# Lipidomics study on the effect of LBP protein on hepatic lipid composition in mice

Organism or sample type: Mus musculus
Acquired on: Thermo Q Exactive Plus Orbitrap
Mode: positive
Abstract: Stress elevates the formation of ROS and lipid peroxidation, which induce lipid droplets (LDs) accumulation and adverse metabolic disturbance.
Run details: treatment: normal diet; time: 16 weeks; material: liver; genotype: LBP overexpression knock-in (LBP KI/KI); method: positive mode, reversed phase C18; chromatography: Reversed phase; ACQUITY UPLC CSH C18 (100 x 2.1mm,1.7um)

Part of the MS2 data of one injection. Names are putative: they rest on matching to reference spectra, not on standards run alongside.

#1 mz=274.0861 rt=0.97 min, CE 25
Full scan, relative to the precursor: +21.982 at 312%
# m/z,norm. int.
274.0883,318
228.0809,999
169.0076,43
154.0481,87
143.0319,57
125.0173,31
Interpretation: Not annotated.

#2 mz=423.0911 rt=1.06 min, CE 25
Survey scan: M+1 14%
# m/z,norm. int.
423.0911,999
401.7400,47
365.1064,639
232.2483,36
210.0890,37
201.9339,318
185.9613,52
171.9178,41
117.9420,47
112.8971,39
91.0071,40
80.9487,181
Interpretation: No confident match or formula.

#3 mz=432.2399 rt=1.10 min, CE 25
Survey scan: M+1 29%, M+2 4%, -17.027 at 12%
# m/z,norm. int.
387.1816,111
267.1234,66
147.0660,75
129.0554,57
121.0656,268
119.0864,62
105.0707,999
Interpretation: Likely formula C24H30O6 ([M+NH4]+, ion C24H34NO6+). (p = 0.97).
Fragment ions: 105.0707: C8H9+; 119.0864: C9H11+; 121.0656: C8H9O+; 129.0554: C6H9O3+; 147.0660: C6H11O4+

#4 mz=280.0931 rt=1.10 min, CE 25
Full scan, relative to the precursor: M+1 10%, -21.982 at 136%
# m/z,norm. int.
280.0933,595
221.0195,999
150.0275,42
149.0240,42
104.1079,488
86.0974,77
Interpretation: Glycero-3-phosphocholine, C[N+](C)(C)CCOP(=O)([O-])OCC(O)CO; C8H20NO6P, [M+Na]+. No standard was run. (p = 0.98).
Structure candidates for C8H20NO6P [M+Na]+, most likely first: Glycero-3-phosphocholine, C[N+](C)(C)CCOP(=O)([O-])OCC(O)CO 0.98; something else 0.02
Fragment ions: 86.0974: C5H12N+ (loss of C3H8NaO6P); 104.1079: C5H14NO+ choline; 221.0195: C5H11NaO6P+ from *CCOP(=O)([O-])OCC(O)CO; 280.0933: C8H20NNaO6P+ precursor

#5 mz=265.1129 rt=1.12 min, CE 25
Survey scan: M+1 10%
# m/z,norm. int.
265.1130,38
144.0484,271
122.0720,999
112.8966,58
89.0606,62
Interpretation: Composition C12H17N4OS+; not identified further. (p = 1.00).
Fragment ions: 122.0720: C6H8N3+ (loss of C6H9NOS); 144.0484: C6H10NOS+ (loss of C6H7N3); 265.1130: C12H17N4OS+ precursor

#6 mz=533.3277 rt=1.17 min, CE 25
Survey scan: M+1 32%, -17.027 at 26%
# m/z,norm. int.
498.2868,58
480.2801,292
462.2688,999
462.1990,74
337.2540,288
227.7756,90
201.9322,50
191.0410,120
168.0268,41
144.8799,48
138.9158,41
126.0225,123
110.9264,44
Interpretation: [M+NH4]+ of C26H45NO7S. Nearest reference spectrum Taurocholic acid, C1CC(C(C)CCC(=O)NCCS(=O)(=O)O)C2(C)C(O)CC3C(C(O)CC4CC(O)CCC43C)C12; the fit is partial, so an isomer is as likely.
Fragment ions: 126.0225: C2H8NO3S+; 337.2540: C16H37N2O3S+ (loss of C10H12O4); 480.2801: C26H42NO5S+ (loss of 2 H2O + NH3)

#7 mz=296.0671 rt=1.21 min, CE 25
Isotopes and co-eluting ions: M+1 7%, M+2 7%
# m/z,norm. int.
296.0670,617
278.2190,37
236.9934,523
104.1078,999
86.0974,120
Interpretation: Glycero-3-phosphocholine, C[N+](C)(C)CCOP(=O)([O-])OCC(O)CO; C8H20NO6P, [M+K]+. No standard was run. Likely class: Glycerophospholipids. (p = 0.95).
Structure candidates for C8H20NO6P [M+K]+, most likely first: Glycero-3-phosphocholine, C[N+](C)(C)CCOP(=O)([O-])OCC(O)CO 0.95; something else 0.05
Fragment ions: 86.0974: C5H12N+; 104.1078: C5H14NO+ choline; 296.0670: C8H20KNO6P+ precursor

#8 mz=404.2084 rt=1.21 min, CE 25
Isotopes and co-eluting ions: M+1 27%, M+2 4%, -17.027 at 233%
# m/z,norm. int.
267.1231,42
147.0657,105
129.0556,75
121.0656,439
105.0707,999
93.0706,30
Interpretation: Likely formula C22H26O6 ([M+NH4]+, ion C22H30NO6+). (p = 0.96).
Structure candidates for C22H26O6 [M+NH4]+, most likely first: Cc1ccc(C2OC3COC(c4ccc(C)cc4)OC3C(C(O)CO)O2)cc1 0.47; Cc1ccc(C2OCC(C(O)C(O)C3COC(c4ccc(C)cc4)O3)O2)cc1 0.09; Cc1ccccc1C1OC2COC(c3ccccc3C)OC2C(C(O)CO)O1 0.04; Cc1ccc(C2OCC(C3OC(c4ccc(C)cc4)OC3C(O)CO)O2)cc1 0.03; something else 0.37
Fragment ions: 105.0707: C8H9+; 121.0656: C8H9O+; 129.0556: C6H9O3+; 147.0657: C6H11O4+

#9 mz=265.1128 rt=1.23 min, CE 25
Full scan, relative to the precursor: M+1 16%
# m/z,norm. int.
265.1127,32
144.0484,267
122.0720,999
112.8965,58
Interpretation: Composition C12H17N4OS+; not identified further. Likely class: Diazines. (p = 1.00).
Fragment ions: 122.0720: C6H8N3+ (loss of C6H9NOS); 144.0484: C6H10NOS+ (loss of C6H7N3); 265.1127: C12H17N4OS+ precursor

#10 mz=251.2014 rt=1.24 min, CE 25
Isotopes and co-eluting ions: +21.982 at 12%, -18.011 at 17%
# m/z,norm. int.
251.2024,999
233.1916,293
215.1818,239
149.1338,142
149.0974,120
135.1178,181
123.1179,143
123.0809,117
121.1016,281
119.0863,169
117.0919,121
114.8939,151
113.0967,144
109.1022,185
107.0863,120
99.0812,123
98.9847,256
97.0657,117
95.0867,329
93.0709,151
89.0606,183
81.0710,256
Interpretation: Composition C16H27O2+; not identified further. (p = 1.00).
Fragment ions: 81.0710: C6H9+ (loss of C10H18O2); 93.0709: C7H9+ (loss of C9H18O2); 95.0867: C7H11+ (loss of C9H16O2); 97.0657: C6H9O+ (loss of C10H18O); 99.0812: C6H11O+ (loss of C10H16O); 107.0863: C8H11+ (loss of C8H16O2); 109.1022: C8H13+ (loss of C8H14O2); 113.0967: C7H13O+ (loss of C9H14O); 117.0919: C6H13O2+ (loss of C10H14); 119.0863: C9H11+ (loss of C7H16O2); 121.1016: C9H13+ (loss of C7H14O2); 123.0809: C8H11O+ (loss of C8H16O); 123.1179: C9H15+ (loss of C7H12O2); 135.1178: C10H15+ (loss of C6H12O2); 149.0974: C10H13O+ (loss of C6H14O); 149.1338: C11H17+ (loss of C5H10O2); 215.1818: C16H23+ (loss of 2 H2O); 233.1916: C16H25O+ (loss of H2O); 251.2024: C16H27O2+ precursor

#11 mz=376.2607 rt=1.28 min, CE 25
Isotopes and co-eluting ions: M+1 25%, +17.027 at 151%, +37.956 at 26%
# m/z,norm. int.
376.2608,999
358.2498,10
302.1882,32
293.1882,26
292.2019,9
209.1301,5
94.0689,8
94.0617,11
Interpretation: Composition C21H34N3O3+; not identified further. (p = 0.93).
Fragment ions: 209.1301: C11H17N2O2+ (loss of C10H17NO); 293.1882: C16H25N2O3+ (loss of C5H9N); 302.1882: C17H24N3O2+ (loss of C4H10O); 376.2608: C21H34N3O3+ precursor

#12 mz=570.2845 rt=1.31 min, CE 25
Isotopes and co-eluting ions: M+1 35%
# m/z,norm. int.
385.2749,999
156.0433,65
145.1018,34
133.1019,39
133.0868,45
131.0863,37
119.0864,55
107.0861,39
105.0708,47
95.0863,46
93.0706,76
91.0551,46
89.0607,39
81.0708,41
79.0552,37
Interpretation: Tentative: LPS 22:6 (C28H44NO9P, [M+H]+). Double-bond position and branching are not determined.
Fragment ions: 91.0551: C7H7+; 93.0706: C7H9+; 95.0863: C7H11+; 105.0708: C8H9+; 107.0861: C8H11+; 119.0864: C9H11+; 131.0863: C10H11+; 133.1019: C10H13+; 145.1018: C11H13+

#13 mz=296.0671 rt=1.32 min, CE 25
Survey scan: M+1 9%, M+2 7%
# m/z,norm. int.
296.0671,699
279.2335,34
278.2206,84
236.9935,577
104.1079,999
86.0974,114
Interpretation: Glycero-3-phosphocholine, C[N+](C)(C)CCOP(=O)([O-])OCC(O)CO; C8H20NO6P, [M+K]+. No standard was run. (p = 0.95).
Structure candidates for C8H20NO6P [M+K]+, most likely first: Glycero-3-phosphocholine, C[N+](C)(C)CCOP(=O)([O-])OCC(O)CO 0.95; something else 0.05
Fragment ions: 86.0974: C5H12N+; 104.1079: C5H14NO+ choline; 236.9935: C5H11KO6P+ from *CCOP(=O)([O-])OCC(O)CO; 296.0671: C8H20KNO6P+ precursor

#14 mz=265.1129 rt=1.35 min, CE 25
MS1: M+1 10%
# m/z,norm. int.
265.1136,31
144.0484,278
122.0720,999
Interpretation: Composition C12H17N4OS+; not identified further. (p = 1.00).
Fragment ions: 122.0720: C6H8N3+ (loss of C6H9NOS); 144.0484: C6H10NOS+ (loss of C6H7N3); 265.1136: C12H17N4OS+ precursor

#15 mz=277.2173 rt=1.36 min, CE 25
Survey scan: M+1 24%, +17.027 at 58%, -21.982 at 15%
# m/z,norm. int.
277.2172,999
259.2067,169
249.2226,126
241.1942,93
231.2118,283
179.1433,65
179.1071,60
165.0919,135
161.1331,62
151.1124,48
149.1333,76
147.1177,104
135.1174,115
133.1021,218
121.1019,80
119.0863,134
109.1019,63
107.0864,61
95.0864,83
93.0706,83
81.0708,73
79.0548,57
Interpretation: Composition C18H29O2+; not identified further. (p = 1.00).
Fragment ions: 79.0548: C6H7+ (loss of C12H22O2); 81.0708: C6H9+ (loss of C12H20O2); 93.0706: C7H9+ (loss of C11H20O2); 95.0864: C7H11+ (loss of C11H18O2); 107.0864: C8H11+ (loss of C10H18O2); 109.1019: C8H13+ (loss of C10H16O2); 119.0863: C9H11+ (loss of C9H18O2); 121.1019: C9H13+ (loss of C9H16O2); 133.1021: C10H13+ (loss of C8H16O2); 135.1174: C10H15+ (loss of C8H14O2); 147.1177: C11H15+ (loss of C7H14O2); 149.1333: C11H17+ (loss of C7H12O2); 151.1124: C10H15O+ (loss of C8H14O); 161.1331: C12H17+ (loss of C6H12O2); 165.0919: C10H13O2+ (loss of C8H16); 231.2118: C17H27+ (loss of CH2O2); 249.2226: C17H29O+ (loss of CO); 277.2172: C18H29O2+ precursor

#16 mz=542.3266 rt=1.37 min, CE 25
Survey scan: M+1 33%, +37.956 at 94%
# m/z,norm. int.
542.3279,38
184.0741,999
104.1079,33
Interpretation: [M+H]+ of LPC 20:5, C28H48NO7P (rule-based lipid annotation).
Fragment ions: 184.0741: C5H15NO4P+; 542.3279: C28H49NO7P+ precursor

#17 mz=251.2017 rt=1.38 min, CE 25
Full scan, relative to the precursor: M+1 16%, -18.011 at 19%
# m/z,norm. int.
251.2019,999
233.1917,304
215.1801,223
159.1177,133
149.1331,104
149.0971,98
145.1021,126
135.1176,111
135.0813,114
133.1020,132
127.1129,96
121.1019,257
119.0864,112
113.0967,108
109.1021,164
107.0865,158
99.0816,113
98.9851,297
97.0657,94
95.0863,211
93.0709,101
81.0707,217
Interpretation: Composition C16H27O2+; not identified further. (p = 1.00).
Fragment ions: 81.0707: C6H9+ (loss of C10H18O2); 93.0709: C7H9+ (loss of C9H18O2); 95.0863: C7H11+ (loss of C9H16O2); 97.0657: C6H9O+ (loss of C10H18O); 99.0816: C6H11O+ (loss of C10H16O); 107.0865: C8H11+ (loss of C8H16O2); 109.1021: C8H13+ (loss of C8H14O2); 113.0967: C7H13O+ (loss of C9H14O); 119.0864: C9H11+ (loss of C7H16O2); 121.1019: C9H13+ (loss of C7H14O2); 127.1129: C8H15O+ (loss of C8H12O); 133.1020: C10H13+ (loss of C6H14O2); 135.0813: C9H11O+ (loss of C7H16O); 135.1176: C10H15+ (loss of C6H12O2); 149.0971: C10H13O+ (loss of C6H14O); 149.1331: C11H17+ (loss of C5H10O2); 233.1917: C16H25O+ (loss of H2O); 251.2019: C16H27O2+ precursor

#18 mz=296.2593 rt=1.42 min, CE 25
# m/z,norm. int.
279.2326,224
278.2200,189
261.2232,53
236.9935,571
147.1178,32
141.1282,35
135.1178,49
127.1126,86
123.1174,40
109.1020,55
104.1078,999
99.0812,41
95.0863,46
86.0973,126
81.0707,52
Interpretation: Composition C18H34NO2+; not identified further. (p = 0.97).
Fragment ions: 81.0707: C6H9+; 95.0863: C7H11+; 99.0812: C6H11O+ (loss of C12H23NO); 109.1020: C8H13+ (loss of C10H21NO2); 127.1126: C8H15O+ (loss of C10H19NO); 135.1178: C10H15+ (loss of C8H19NO2); 261.2232: C18H29O+ (loss of H2O + NH3)

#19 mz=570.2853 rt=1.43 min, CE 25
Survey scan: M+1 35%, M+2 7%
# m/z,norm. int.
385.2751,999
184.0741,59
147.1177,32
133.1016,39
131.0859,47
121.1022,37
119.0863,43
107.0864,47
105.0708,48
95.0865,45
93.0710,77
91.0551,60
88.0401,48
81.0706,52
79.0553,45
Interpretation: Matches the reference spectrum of LPS 22:6: C28H44NO9P, ion [M+H]+.
Fragment ions: 91.0551: C7H7+; 93.0710: C7H9+; 95.0865: C7H11+; 105.0708: C8H9+; 107.0864: C8H11+; 119.0863: C9H11+; 121.1022: C9H13+; 131.0859: C10H11+; 133.1016: C10H13+; 147.1177: C11H15+

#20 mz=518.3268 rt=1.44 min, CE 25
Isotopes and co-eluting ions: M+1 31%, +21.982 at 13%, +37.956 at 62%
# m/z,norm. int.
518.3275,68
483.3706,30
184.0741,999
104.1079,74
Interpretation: Level 3: LPC 18:3 | C26H48NO7P | [M+H]+. The chain is known only by its carbons and double bonds.
Fragment ions: 104.1079: C5H14NO+; 184.0741: C5H15NO4P+; 518.3275: C26H49NO7P+ precursor

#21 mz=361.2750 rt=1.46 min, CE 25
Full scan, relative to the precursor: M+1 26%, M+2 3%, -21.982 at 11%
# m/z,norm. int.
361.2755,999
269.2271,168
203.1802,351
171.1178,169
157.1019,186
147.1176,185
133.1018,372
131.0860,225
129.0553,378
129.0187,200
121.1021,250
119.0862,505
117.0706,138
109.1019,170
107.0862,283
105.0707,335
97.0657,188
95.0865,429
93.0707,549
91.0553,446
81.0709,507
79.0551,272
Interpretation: Composition C23H37O3+; not identified further. (p = 1.00).
Fragment ions: 79.0551: C6H7+; 81.0709: C6H9+; 91.0553: C7H7+; 93.0707: C7H9+; 95.0865: C7H11+; 97.0657: C6H9O+; 105.0707: C8H9+; 107.0862: C8H11+; 109.1019: C8H13+; 117.0706: C9H9+; 119.0862: C9H11+; 121.1021: C9H13+; 129.0553: C6H9O3+; 131.0860: C10H11+; 133.1018: C10H13+; 147.1176: C11H15+; 157.1019: C12H13+; 171.1178: C13H15+ (loss of C10H22O3); 203.1802: C15H23+ (loss of C8H14O3); 361.2755: C23H37O3+ precursor

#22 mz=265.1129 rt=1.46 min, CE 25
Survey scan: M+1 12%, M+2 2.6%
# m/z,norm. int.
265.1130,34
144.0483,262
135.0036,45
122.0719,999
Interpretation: Composition C12H17N4OS+; not identified further. (p = 1.00).
Fragment ions: 122.0719: C6H8N3+ (loss of C6H9NOS); 144.0483: C6H10NOS+ (loss of C6H7N3); 265.1130: C12H17N4OS+ precursor

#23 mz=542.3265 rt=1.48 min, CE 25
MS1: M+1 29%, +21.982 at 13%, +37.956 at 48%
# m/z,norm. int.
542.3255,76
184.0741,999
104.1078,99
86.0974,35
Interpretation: [M+H]+ of LPC 20:5, C28H48NO7P (rule-based lipid annotation).
Fragment ions: 104.1078: C5H14NO+; 184.0741: C5H15NO4P+; 542.3255: C28H49NO7P+ precursor

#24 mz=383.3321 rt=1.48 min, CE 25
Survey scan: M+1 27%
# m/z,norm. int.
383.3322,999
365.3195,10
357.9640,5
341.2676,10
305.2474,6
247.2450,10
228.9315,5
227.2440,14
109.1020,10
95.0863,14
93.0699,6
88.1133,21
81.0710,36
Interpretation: Composition C27H43O+; not identified further. (p = 0.94).
Structure candidates for C27H42O [M+H]+, most likely first: 3,5-cholestadien-7-one, CC(C)CCCC(C)C1CCC2C3C(=O)C=C4C=CCCC4(C)C3CCC12C 0.29; CC(C)CCCC(C)C1CCC2C3C(C=O)=C4C=CCCC4(C)C3CCC12C 0.08; something else 0.63
Fragment ions: 81.0710: C6H9+; 93.0699: C7H9+; 95.0863: C7H11+; 109.1020: C8H13+; 247.2450: C18H31+ (loss of C9H12O); 383.3322: C27H43O+ precursor

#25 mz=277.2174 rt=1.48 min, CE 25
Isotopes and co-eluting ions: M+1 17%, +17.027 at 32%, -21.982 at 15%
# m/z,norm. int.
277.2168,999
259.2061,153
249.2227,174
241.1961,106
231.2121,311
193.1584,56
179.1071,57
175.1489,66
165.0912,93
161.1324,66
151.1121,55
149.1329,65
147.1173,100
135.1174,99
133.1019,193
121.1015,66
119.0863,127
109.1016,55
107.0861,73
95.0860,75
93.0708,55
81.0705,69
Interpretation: Composition C18H29O2+; not identified further. (p = 1.00).
Fragment ions: 81.0705: C6H9+ (loss of C12H20O2); 93.0708: C7H9+ (loss of C11H20O2); 95.0860: C7H11+ (loss of C11H18O2); 107.0861: C8H11+ (loss of C10H18O2); 109.1016: C8H13+ (loss of C10H16O2); 119.0863: C9H11+ (loss of C9H18O2); 121.1015: C9H13+ (loss of C9H16O2); 133.1019: C10H13+ (loss of C8H16O2); 135.1174: C10H15+ (loss of C8H14O2); 147.1173: C11H15+ (loss of C7H14O2); 149.1329: C11H17+ (loss of C7H12O2); 151.1121: C10H15O+ (loss of C8H14O); 175.1489: C13H19+ (loss of C5H10O2); 231.2121: C17H27+ (loss of CH2O2); 241.1961: C18H25+ (loss of 2 H2O); 249.2227: C17H29O+ (loss of CO); 277.2168: C18H29O2+ precursor
